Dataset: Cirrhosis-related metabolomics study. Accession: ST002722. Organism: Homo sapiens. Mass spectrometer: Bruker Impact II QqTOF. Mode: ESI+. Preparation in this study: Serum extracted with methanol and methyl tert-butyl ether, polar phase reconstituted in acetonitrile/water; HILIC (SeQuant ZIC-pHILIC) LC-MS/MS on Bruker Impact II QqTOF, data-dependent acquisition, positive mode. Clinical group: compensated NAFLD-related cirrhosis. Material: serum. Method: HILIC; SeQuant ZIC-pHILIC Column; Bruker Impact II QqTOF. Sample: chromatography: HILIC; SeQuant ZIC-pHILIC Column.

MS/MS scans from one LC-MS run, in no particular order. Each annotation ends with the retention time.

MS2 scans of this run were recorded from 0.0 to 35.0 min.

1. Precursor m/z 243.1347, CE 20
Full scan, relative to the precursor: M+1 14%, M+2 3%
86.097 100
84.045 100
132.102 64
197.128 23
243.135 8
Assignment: Composition C11H19N2O4+; not identified further. Class: Carboxylic acids and derivatives. Confidence 1.00. RT = 5.4 min.
Fragment ions: 84.045: C4H6NO+; 86.097: C5H12N+; 132.102: C6H14NO2+; 197.128: C10H17N2O2+ loss of CH2O2; 243.135: C11H19N2O4+ (precursor)

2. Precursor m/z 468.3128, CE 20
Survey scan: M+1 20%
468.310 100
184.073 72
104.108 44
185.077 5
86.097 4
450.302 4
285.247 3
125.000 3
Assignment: LPC 14:0, C22H47NO7P, [M]+ (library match). Class: lysophosphatidylcholine. RT = 4.8 min.
Fragment ions: 86.097: C5H12N+; 104.108: C5H14NO+; 125.000: C2H6O4P+; 184.073: C5H15NO4P+; 450.302: C22H45NO6P+ loss of H2O; 468.310: C22H47NO7P+ (precursor)

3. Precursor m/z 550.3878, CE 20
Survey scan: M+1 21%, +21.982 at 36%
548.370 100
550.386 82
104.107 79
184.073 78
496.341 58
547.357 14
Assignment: Fragments are those of a lysophosphatidylcholine. Mass fits LPC 20:1, C28H56NO7P, as [M+H]+. RT = 6.0 min.
Fragment ions: 104.107: C5H14NO+; 184.073: C5H15NO4P+; 496.341: C24H51NO7P+ loss of C4H6; 550.386: C28H57NO7P+ (precursor)

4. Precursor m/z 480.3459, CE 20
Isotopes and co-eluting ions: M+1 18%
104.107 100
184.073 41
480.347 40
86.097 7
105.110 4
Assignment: Composition C24H51NO6P+; not identified further. Confidence 1.00. RT = 5.6 min.
Fragment ions: 86.097: C5H12N+; 104.107: C5H14NO+; 184.073: C5H15NO4P+; 480.347: C24H51NO6P+ (precursor)

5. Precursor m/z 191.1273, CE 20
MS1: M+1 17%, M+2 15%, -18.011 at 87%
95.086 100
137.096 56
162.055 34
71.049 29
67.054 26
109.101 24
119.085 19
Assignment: C9H19O4+; most likely C9H18O4 as [M+H]+. No structure assigned. Confidence 0.96. RT = 5.3 min.
Structure candidates for C9H18O4 [M+H]+, most likely first: 0.08 3,8-dihydroxynonanoic acid, CC(O)CCCCC(O)CC(=O)O; 0.03 3,9-dihydroxynonanoic acid, O=C(O)CC(O)CCCCCCO; 0.89 other
Fragment ions: 67.054: C5H7+; 71.049: C4H7O+; 95.086: C7H11+ loss of C2H8O4; 109.101: C8H13+ loss of CH6O4; 119.085: C9H11+ loss of H8O4; 137.096: C9H13O+ loss of 3 H2O

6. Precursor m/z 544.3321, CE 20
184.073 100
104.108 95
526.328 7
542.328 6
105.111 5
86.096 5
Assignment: Composition C26H52NNaO7P+; not identified further. Class: Glycerophospholipids. This ion alone may not settle the call. Confidence 0.91. RT = 4.5 min.
Fragment ions: 86.096: C5H12N+; 104.108: C5H14NO+; 526.328: C26H50NNaO6P+ loss of H2O

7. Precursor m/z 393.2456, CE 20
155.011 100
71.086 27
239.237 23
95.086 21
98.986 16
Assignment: Composition C19H38O6P+; not identified further. Possibly formed in the source. Confidence 0.96. RT = 6.1 min.
Fragment ions: 71.086: C5H11+; 95.086: C7H11+; 98.986: H4O4P+; 155.011: C3H8O5P+; 239.237: C16H31O+

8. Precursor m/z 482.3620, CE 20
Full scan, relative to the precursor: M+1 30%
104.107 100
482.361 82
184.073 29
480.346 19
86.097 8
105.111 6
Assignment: LPC O-16:0, C24H52NO6P, [M+H]+ (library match). Class: ether lysophosphatidylcholine. RT = 6.2 min.
Fragment ions: 86.097: C5H12N+; 104.107: C5H14NO+; 184.073: C5H15NO4P+; 482.361: C24H53NO6P+ (precursor)

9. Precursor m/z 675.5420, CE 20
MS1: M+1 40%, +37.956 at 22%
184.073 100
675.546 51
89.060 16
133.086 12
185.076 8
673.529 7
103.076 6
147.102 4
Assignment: SM 32:1;O2, C37H75N2O6P, [M+H]+; sphingomyelin by its class-specific fragments. RT = 5.6 min.
Fragment ions: 103.076: C5H11O2+; 147.102: C7H15O3+; 184.073: C5H15NO4P+; 675.546: C37H76N2O6P+ (precursor)

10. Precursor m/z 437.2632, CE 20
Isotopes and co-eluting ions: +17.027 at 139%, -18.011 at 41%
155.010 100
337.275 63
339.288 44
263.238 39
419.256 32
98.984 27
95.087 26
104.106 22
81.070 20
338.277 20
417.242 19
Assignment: C21H42O7P+; most likely C21H41O7P as [M+H]+. No structure assigned. Confidence 0.91. RT = 6.1 min.
Fragment ions: 81.070: C6H9+; 95.087: C7H11+; 98.984: H4O4P+; 155.010: C3H8O5P+; 263.238: C18H31O+; 337.275: C21H37O3+ loss of H5O4P; 339.288: C21H39O3+ loss of H3PO4; 419.256: C21H40O6P+ loss of H2O

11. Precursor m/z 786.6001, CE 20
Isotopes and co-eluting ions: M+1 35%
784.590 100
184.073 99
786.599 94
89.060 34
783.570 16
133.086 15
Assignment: Lipid: PC 36:2 (C44H84NO8P, [M+H]+). Sum composition; the individual chains are not resolved. RT = 5.9 min.
Fragment ions: 184.073: C5H15NO4P+; 786.599: C44H85NO8P+ (precursor)

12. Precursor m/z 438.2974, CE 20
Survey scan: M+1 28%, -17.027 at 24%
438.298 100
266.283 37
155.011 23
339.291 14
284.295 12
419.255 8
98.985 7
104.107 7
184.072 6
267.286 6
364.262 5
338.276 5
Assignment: C21H45NO6P+; most likely C21H44NO6P as [M+H]+. No structure assigned. Class: Glycerophospholipids. Confidence 0.91. RT = 5.7 min.
Fragment ions: 98.985: H4O4P+; 104.107: C5H14NO+; 155.011: C3H8O5P+; 184.072: C5H15NO4P+; 266.283: C18H36N+; 284.295: C18H38NO+; 339.291: C21H39O3+ loss of H6NO3P; 364.262: C18H39NO4P+ loss of C3H6O2; 438.298: C21H45NO6P+ (precursor)

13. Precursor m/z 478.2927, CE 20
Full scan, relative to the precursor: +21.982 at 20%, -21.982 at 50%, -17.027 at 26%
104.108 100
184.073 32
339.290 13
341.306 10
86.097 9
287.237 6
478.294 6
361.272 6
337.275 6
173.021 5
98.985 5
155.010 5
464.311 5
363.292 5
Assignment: Composition C23H45NO7P+; not identified further. Confidence 0.91. RT = 5.8 min.
Fragment ions: 86.097: C5H12N+; 98.985: H4O4P+; 104.108: C5H14NO+; 155.010: C3H8O5P+; 173.021: C3H10O6P+; 184.073: C5H15NO4P+; 287.237: C20H31O+; 337.275: C21H37O3+; 339.290: C21H39O3+; 341.306: C21H41O3+; 478.294: C23H45NO7P+ (precursor)

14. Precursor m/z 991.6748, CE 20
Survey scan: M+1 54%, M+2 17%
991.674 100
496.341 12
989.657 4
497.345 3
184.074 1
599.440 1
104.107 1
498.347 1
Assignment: Composition C48H101N2O14P2+; not identified further. Class: Glycerophospholipids. Confidence 0.98. RT = 4.5 min.
Fragment ions: 104.107: C5H14NO+; 991.674: C48H101N2O14P2+ (precursor)
